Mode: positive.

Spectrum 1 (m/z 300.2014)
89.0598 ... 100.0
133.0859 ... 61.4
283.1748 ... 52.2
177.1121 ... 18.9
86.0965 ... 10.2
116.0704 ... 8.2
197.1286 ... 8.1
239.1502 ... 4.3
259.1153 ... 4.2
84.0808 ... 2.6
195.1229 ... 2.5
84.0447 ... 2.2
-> Best structure, with high confidence: Hexaethylene glycol, OCCOCCOCCOCCOCCOCCO (C12H26O7, [M+NH4]+). Class: Organooxygen compounds. It comes off at 5.1 min.
Fragment ions: 283.1748 C12H27O7+ (NH3 lost); 133.0859 C6H13O3+ from *CCOCCOCCO; 89.0598 C4H9O2+ from *CCOCCO
Ranked candidates for C12H26O7 [M+NH4]+: Hexaethylene glycol, OCCOCCOCCOCCOCCOCCO 93%; none of these 7%

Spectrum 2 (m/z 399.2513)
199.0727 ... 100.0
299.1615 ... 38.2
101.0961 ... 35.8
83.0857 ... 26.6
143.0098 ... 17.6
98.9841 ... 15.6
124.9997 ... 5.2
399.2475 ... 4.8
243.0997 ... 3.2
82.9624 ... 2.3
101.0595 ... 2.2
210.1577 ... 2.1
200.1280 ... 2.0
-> Tri(butoxyethyl)phosphate, C18H39O7P, [M+H]+, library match (level 2). SMILES CCCCOCCOP(=O)(OCCOCCCC)OCCOCCCC. Class: Organic acids and derivatives > Organic phosphoric acids and derivatives. It comes off at 16.9 min.
Fragment ions: 399.2475 C18H40O7P+ precursor; 299.1615 C12H28O6P+ from *OP(=O)(OCCOCCCC)OCCOCCCC; 243.0997 C8H20O6P+; 199.0727 C6H16O5P+; 143.0098 C2H8O5P+; 124.9997 C2H6O4P+; 101.0961 C6H13O+ from *CCOCCCC; 98.9841 H4O4P+; 83.0857 C6H11+

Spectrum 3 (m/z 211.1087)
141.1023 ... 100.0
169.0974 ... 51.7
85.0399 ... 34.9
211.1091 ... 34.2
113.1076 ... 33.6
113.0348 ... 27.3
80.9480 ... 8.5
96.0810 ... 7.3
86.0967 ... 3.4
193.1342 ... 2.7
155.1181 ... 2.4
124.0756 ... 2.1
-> The ion is C10H15N2O3+. It comes off at 3.1 min.
Fragment ions: 211.1091 C10H15N2O3+ precursor; 169.0974 C8H13N2O2+ (C2H2O lost); 141.1023 C7H13N2O+ (C3H2O2 lost); 113.1076 C6H13N2+ (C4H2O3 lost); 113.0348 C4H5N2O2+ (C6H10O lost); 96.0810 C6H10N+; 85.0399 C3H5N2O+
Ranked candidates for C10H14N2O3 [M+H]+: 1-acetyl-3-(2-methylpropylidene)piperazine-2,5-dione, CC(=O)N1CC(=O)NC(=CC(C)C)C1=O 11%; none of these 89%

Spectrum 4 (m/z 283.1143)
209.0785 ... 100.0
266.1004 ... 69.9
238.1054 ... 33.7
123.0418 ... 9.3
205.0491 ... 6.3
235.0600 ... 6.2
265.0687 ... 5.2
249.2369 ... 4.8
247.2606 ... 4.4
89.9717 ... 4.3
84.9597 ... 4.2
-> No annotation. It comes off at 6.2 min.

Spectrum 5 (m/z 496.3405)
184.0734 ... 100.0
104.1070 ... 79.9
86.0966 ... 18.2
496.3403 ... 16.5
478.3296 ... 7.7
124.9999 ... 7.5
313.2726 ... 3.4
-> LPC 16:0, C24H50NO7P, [M+H]+; lysophosphatidylcholine by its class-specific fragments. The spectrum gives chain length, not branching or attachment site. It comes off at 16.5 min.
Fragment ions: 496.3403 C24H51NO7P+ precursor; 478.3296 C24H49NO6P+ (H2O lost); 184.0734 C5H15NO4P+; 124.9999 C2H6O4P+; 104.1070 C5H14NO+; 86.0966 C5H12N+

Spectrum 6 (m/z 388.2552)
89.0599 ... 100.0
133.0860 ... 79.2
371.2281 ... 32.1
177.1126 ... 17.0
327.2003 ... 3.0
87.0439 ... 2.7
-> Best structure, with high confidence: Octaethylene glycol, OCCOCCOCCOCCOCCOCCOCCOCCO (C16H34O9, [M+NH4]+). Class: Organooxygen compounds. It comes off at 6.1 min.
Fragment ions: 371.2281 C16H35O9+ (NH3 lost); 177.1126 C8H17O4+ from *CCOCCOCCOCCO; 133.0860 C6H13O3+ from *CCOCCOCCO; 89.0599 C4H9O2+ from *CCOCCO
Ranked candidates for C16H34O9 [M+NH4]+: Octaethylene glycol, OCCOCCOCCOCCOCCOCCOCCOCCO 91%; none of these 9%

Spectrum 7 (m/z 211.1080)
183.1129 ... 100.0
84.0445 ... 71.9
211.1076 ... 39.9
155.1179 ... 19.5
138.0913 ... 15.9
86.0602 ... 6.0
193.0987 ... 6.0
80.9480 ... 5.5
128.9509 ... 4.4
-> The ion is C10H15N2O3+. Class: Carboxylic acids and derivatives. It comes off at 4.1 min.
Fragment ions: 211.1076 C10H15N2O3+ precursor; 183.1129 C9H15N2O2+ (CO lost); 155.1179 C8H15N2O+ (C2O2 lost); 138.0913 C8H12NO+ (C2H3NO2 lost); 86.0602 C4H8NO+; 84.0445 C4H6NO+

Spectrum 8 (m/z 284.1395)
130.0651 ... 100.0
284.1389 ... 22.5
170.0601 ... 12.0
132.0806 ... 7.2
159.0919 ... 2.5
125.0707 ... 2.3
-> Putatively cyclo(L-Trp-L-Pro) (C16H17N3O2, [M+H]+): c12ccccc1[nH]cc2CC1NC(=O)C2CCCN2C1=O. It comes off at 7.6 min.
Fragment ions: 284.1389 C16H18N3O2+ precursor; 170.0601 C11H8NO+; 159.0919 C10H11N2+ tryptophan immonium; 132.0806 C9H10N+ from *Cc1c[nH]c2ccccc12; 130.0651 C9H8N+ indolylmethyl (quinolinium); 125.0707 C6H9N2O+

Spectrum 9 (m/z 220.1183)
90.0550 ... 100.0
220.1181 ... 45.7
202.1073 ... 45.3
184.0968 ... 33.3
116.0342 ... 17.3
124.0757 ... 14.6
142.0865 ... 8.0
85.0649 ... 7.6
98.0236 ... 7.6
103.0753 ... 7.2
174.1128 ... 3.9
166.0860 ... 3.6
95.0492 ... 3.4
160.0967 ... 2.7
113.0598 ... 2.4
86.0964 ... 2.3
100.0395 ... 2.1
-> [M+H]+, C9H17NO5, CC(C)(CO)C(O)C(=O)NCCC(=O)O, pantothenic acid [level 2] Stereochemistry is not determined. Belongs to Organic oxygen compounds > Organooxygen compounds. It comes off at 2.9 min.
Fragment ions: 220.1181 C9H18NO5+ precursor; 202.1073 C9H16NO4+ (H2O lost); 184.0968 C9H14NO3+ (2 H2O lost); 174.1128 C8H16NO3+ (CH2O2 lost); 166.0860 C9H12NO2+ (3 H2O lost); 160.0967 C7H14NO3+ from *CNC(=O)C(O)C(C)(C)CO; 142.0865 C7H12NO2+ (C2H6O3 lost); 124.0757 C7H10NO+ (C2H8O4 lost); 116.0342 C4H6NO3+ from *C(=O)NCCC(=O)O; 113.0598 C6H9O2+; 103.0753 C5H11O2+ from *C(O)C(C)(C)CO; 100.0395 C4H6NO2+; 98.0236 C4H4NO2+; 95.0492 C6H7O+; 90.0550 C3H8NO2+; 86.0964 C5H12N+; 85.0649 C5H9O+

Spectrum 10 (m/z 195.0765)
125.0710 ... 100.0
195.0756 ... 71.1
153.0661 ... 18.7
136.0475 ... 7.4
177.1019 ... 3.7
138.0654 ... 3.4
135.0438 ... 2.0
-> The ion is C9H11N2O3+. It comes off at 1.2 min.
Fragment ions: 195.0756 C9H11N2O3+ precursor; 153.0661 C7H9N2O2+ (C2H2O lost); 125.0710 C6H9N2O+ (C3H2O2 lost)

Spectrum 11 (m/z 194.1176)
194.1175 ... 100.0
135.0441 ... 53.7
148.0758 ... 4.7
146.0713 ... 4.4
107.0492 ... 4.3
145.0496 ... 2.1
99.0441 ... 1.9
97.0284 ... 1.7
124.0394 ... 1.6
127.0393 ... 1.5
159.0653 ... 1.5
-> The ion is C11H16NO2+. It comes off at 0.7 min.
Fragment ions: 194.1175 C11H16NO2+ precursor; 148.0758 C9H10NO+ (C2H6O lost); 135.0441 C8H7O2+ (C3H9N lost); 107.0492 C7H7O+ (C4H9NO lost)

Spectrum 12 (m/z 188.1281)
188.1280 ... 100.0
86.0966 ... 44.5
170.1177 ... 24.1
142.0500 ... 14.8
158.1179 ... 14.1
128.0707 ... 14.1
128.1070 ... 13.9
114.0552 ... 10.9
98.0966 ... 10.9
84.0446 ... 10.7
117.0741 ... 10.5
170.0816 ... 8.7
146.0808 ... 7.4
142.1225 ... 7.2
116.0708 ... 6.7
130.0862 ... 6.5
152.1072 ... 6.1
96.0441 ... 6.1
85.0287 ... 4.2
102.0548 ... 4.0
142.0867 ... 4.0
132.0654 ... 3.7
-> The ion is C9H18NO3+. Possibly formed in the source. It comes off at 0.7 min.
Fragment ions: 188.1280 C9H18NO3+ precursor; 170.1177 C9H16NO2+ (H2O lost); 158.1179 C8H16NO2+ (CH2O lost); 152.1072 C9H14NO+ (2 H2O lost); 146.0808 C6H12NO3+ (C3H6 lost); 142.1225 C8H16NO+ (CH2O2 lost); 142.0867 C7H12NO2+ (C2H6O lost); 132.0654 C5H10NO3+ (C4H8 lost); 130.0862 C6H12NO2+ (C3H6O lost); 128.1070 C7H14NO+ (C2H4O2 lost); 128.0707 C6H10NO2+ (C3H8O lost); 116.0708 C5H10NO2+ (C4H8O lost); 114.0552 C5H8NO2+ (C4H10O lost); 102.0548 C4H8NO2+ (C5H10O lost); 98.0966 C6H12N+ (C3H6O3 lost); 96.0441 C5H6NO+ (C4H12O2 lost); 86.0966 C5H12N+; 85.0287 C4H5O2+; 84.0446 C4H6NO+

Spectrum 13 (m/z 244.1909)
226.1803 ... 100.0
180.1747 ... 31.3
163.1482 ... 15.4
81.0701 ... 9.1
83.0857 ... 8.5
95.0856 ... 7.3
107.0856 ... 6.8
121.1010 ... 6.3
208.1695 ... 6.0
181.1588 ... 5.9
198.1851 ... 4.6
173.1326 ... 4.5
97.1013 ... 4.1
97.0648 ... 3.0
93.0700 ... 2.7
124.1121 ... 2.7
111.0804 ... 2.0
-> C13H26NO3+; most likely C13H25NO3 as [M+H]+. No structure assigned. Class: Fatty Acyls. It comes off at 11.4 min.
Fragment ions: 226.1803 C13H24NO2+ (H2O lost); 208.1695 C13H22NO+ (2 H2O lost); 198.1851 C12H24NO+ (CH2O2 lost); 181.1588 C12H21O+ (CH5NO2 lost); 180.1747 C12H22N+ (CH2O2 + H2O lost); 173.1326 C13H17+ (H9NO3 lost); 163.1482 C12H19+ (CH7NO3 lost); 121.1010 C9H13+; 107.0856 C8H11+; 97.1013 C7H13+; 95.0856 C7H11+; 83.0857 C6H11+; 81.0701 C6H9+
Ranked candidates for C13H25NO3 [M+H]+: 13-amino-13-oxotridecanoic acid, NC(=O)CCCCCCCCCCCC(=O)O (in silico) 21%; none of these 79%

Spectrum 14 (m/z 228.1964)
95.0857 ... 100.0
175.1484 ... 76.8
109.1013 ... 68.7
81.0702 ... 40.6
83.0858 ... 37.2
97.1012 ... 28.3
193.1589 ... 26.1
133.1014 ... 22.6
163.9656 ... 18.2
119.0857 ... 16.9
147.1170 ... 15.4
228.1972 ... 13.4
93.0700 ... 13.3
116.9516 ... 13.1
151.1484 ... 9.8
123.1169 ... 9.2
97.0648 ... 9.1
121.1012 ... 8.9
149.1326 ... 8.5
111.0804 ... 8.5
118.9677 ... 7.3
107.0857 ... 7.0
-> The ion is C13H26NO2+. Class: Fatty Acyls. It comes off at 14.0 min.
Fragment ions: 228.1972 C13H26NO2+ precursor; 193.1589 C13H21O+ (H2O + NH3 lost); 175.1484 C13H19+ (2 H2O + NH3 lost); 151.1484 C11H19+ (C2H7NO2 lost); 149.1326 C11H17+ (C2H9NO2 lost); 147.1170 C11H15+ (C2H11NO2 lost); 133.1014 C10H13+ (C3H13NO2 lost); 123.1169 C9H15+; 121.1012 C9H13+; 119.0857 C9H11+; 111.0804 C7H11O+; 109.1013 C8H13+; 107.0857 C8H11+; 97.1012 C7H13+; 97.0648 C6H9O+; 95.0857 C7H11+; 93.0700 C7H9+; 83.0858 C6H11+; 81.0702 C6H9+

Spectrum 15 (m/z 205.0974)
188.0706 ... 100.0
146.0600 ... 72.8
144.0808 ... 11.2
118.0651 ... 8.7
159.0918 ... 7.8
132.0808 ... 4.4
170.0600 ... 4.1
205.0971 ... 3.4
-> Putatively Tryptophan (C11H12N2O2, [M+H]+): NC(Cc1c[nH]c2ccccc12)C(=O)O The spectrum does not separate it from O=C(O)CNCc1c[nH]c2ccccc12. Belongs to Organoheterocyclic compounds > Indoles and derivatives. It comes off at 3.8 min.
Fragment ions: 205.0971 C11H13N2O2+ precursor; 188.0706 C11H10NO2+ (NH3 lost); 170.0600 C11H8NO+ (H2O + NH3 lost); 159.0918 C10H11N2+ (CH2O2 lost); 146.0600 C9H8NO+ (C2H5NO lost); 144.0808 C10H10N+ (CH3NO2 lost); 132.0808 C9H10N+ (C2H3NO2 lost); 118.0651 C8H8N+ (C3H5NO2 lost)

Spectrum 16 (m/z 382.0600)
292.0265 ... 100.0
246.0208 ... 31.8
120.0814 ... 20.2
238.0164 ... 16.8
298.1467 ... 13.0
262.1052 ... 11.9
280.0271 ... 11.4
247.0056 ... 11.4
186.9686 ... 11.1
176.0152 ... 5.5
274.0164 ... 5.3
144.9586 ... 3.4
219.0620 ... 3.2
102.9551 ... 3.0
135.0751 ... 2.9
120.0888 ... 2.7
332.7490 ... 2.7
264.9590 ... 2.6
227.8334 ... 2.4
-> Not annotated. It comes off at 1.9 min.

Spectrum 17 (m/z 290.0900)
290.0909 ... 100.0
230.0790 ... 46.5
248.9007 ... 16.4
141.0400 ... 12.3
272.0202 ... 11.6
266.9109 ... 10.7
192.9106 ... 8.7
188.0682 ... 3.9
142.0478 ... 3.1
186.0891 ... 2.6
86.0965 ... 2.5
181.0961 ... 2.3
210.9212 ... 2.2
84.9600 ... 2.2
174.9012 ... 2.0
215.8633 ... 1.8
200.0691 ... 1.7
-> No confident match or formula. It comes off at 1.7 min.

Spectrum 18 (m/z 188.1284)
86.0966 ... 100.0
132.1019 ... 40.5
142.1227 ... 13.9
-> C9H18NO3+; most likely C9H17NO3 as [M+H]+. No structure assigned. Class: Carboxylic acids and derivatives. It comes off at 6.8 min.
Fragment ions: 142.1227 C8H16NO+ (CH2O2 lost); 132.1019 C6H14NO2+ (C3H4O lost); 86.0966 C5H12N+
Ranked candidates for C9H17NO3 [M+H]+: 4-methyl-2-(propanoylamino)pentanoic acid, CCC(=O)NC(CC(C)C)C(=O)O 22%; none of these 78%

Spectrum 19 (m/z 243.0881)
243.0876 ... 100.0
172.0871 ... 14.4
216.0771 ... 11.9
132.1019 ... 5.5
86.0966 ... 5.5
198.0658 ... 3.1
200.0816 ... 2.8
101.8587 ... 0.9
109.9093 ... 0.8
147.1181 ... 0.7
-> Best structure, with high confidence: lumichrome, Cc1cc2nc3[nH]c(=O)[nH]c(=O)c3nc2cc1C (C12H10N4O2, [M+H]+). Class: Pteridines and derivatives. It comes off at 8.2 min.
Fragment ions: 243.0876 C12H11N4O2+ precursor; 216.0771 C11H10N3O2+ (HCN lost); 200.0816 C11H10N3O+ (HNCO lost); 198.0658 C11H8N3O+ (CH3NO lost); 172.0871 C10H10N3+ (C2HNO2 lost)
Ranked candidates for C12H10N4O2 [M+H]+: lumichrome, Cc1cc2nc3[nH]c(=O)[nH]c(=O)c3nc2cc1C 91%; none of these 9%

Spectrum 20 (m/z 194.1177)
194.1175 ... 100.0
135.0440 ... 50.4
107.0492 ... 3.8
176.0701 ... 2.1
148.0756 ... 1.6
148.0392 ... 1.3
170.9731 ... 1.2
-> The ion is C11H16NO2+. It comes off at 4.5 min.
Fragment ions: 194.1175 C11H16NO2+ precursor; 135.0440 C8H7O2+ (C3H9N lost); 107.0492 C7H7O+ (C4H9NO lost)

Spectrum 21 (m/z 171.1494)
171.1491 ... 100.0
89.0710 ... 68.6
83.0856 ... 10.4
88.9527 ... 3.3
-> C9H19N2O+; most likely C9H18N2O as [M+H]+. No structure assigned. It comes off at 7.9 min.
Fragment ions: 171.1491 C9H19N2O+ precursor; 89.0710 C3H9N2O+ (C6H10 lost); 83.0856 C6H11+ (C3H8N2O lost)
Ranked candidates for C9H18N2O [M+H]+: 2-amino-N-cyclohexylpropanamide, CC(N)C(=O)NC1CCCCC1 8%; 2-(methylamino)-N-(1-methylcyclopentyl)acetamide, CNCC(=O)NC1(C)CCCC1 4%; 1-Cyclohexyl-3-ethylurea, CCNC(=O)NC1CCCCC1 4%; none of these 84%

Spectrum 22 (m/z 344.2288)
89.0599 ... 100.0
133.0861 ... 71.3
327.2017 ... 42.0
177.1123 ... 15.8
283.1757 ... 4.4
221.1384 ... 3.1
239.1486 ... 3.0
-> Best structure, with high confidence: heptaethylene glycol, OCCOCCOCCOCCOCCOCCOCCO (C14H30O8, [M+NH4]+). Class: Organooxygen compounds. It comes off at 5.6 min.
Fragment ions: 327.2017 C14H31O8+ (NH3 lost); 283.1757 C12H27O7+ from *OCCOCCOCCOCCOCCOCCO; 177.1123 C8H17O4+ from *CCOCCOCCOCCO; 133.0861 C6H13O3+ from *CCOCCOCCO; 89.0599 C4H9O2+ from *CCOCCO
Ranked candidates for C14H30O8 [M+NH4]+: heptaethylene glycol, OCCOCCOCCOCCOCCOCCOCCO 96%; none of these 4%

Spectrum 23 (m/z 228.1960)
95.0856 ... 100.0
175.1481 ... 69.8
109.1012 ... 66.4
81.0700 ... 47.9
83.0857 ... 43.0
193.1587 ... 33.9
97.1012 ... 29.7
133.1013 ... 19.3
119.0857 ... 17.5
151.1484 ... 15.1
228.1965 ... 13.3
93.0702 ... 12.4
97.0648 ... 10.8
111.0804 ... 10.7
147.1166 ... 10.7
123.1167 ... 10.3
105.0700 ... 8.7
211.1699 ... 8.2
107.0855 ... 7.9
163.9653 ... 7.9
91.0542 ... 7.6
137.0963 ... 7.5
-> The ion is C13H26NO2+. Class: Fatty Acyls. It comes off at 12.4 min.
Fragment ions: 228.1965 C13H26NO2+ precursor; 211.1699 C13H23O2+ (NH3 lost); 193.1587 C13H21O+ (H2O + NH3 lost); 175.1481 C13H19+ (2 H2O + NH3 lost); 151.1484 C11H19+ (C2H7NO2 lost); 147.1166 C11H15+ (C2H11NO2 lost); 133.1013 C10H13+ (C3H13NO2 lost); 123.1167 C9H15+; 119.0857 C9H11+; 111.0804 C7H11O+; 109.1012 C8H13+; 107.0855 C8H11+; 105.0700 C8H9+; 97.1012 C7H13+; 97.0648 C6H9O+; 95.0856 C7H11+; 93.0702 C7H9+; 91.0542 C7H7+; 83.0857 C6H11+; 81.0700 C6H9+

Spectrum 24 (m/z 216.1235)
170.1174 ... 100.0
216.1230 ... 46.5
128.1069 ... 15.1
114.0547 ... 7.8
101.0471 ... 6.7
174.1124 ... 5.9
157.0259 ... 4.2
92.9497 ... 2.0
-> C10H18NO4+; most likely C10H17NO4 as [M+H]+. No structure assigned. Class: Carboxylic acids and derivatives. It comes off at 7.7 min.
Fragment ions: 216.1230 C10H18NO4+ precursor; 174.1124 C8H16NO3+ (C2H2O lost); 170.1174 C9H16NO2+ (CH2O2 lost); 128.1069 C7H14NO+ (C3H4O3 lost); 114.0547 C5H8NO2+

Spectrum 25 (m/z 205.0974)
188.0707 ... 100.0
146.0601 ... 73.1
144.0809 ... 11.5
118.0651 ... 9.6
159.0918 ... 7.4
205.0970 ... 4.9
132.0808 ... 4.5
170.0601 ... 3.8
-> Level 2: Tryptophan | C11H12N2O2 | [M+H]+ | NC(Cc1c[nH]c2ccccc12)C(=O)O The isomer O=C(O)CNCc1c[nH]c2ccccc12 fits about as well. (Indoles and derivatives). It comes off at 4.2 min.
Fragment ions: 205.0970 C11H13N2O2+ precursor; 188.0707 C11H10NO2+ (NH3 lost); 170.0601 C11H8NO+ (H2O + NH3 lost); 159.0918 C10H11N2+ (CH2O2 lost); 146.0601 C9H8NO+ (C2H5NO lost); 144.0809 C10H10N+ (CH3NO2 lost); 132.0808 C9H10N+ (C2H3NO2 lost); 118.0651 C8H8N+ (C3H5NO2 lost)

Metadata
Mass spectrometer: Q-Exactive
Preparation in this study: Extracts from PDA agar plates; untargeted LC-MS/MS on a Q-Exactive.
Medium: PDA agar
Run type: medium control
Project: Fusarium - Serratia Interaction
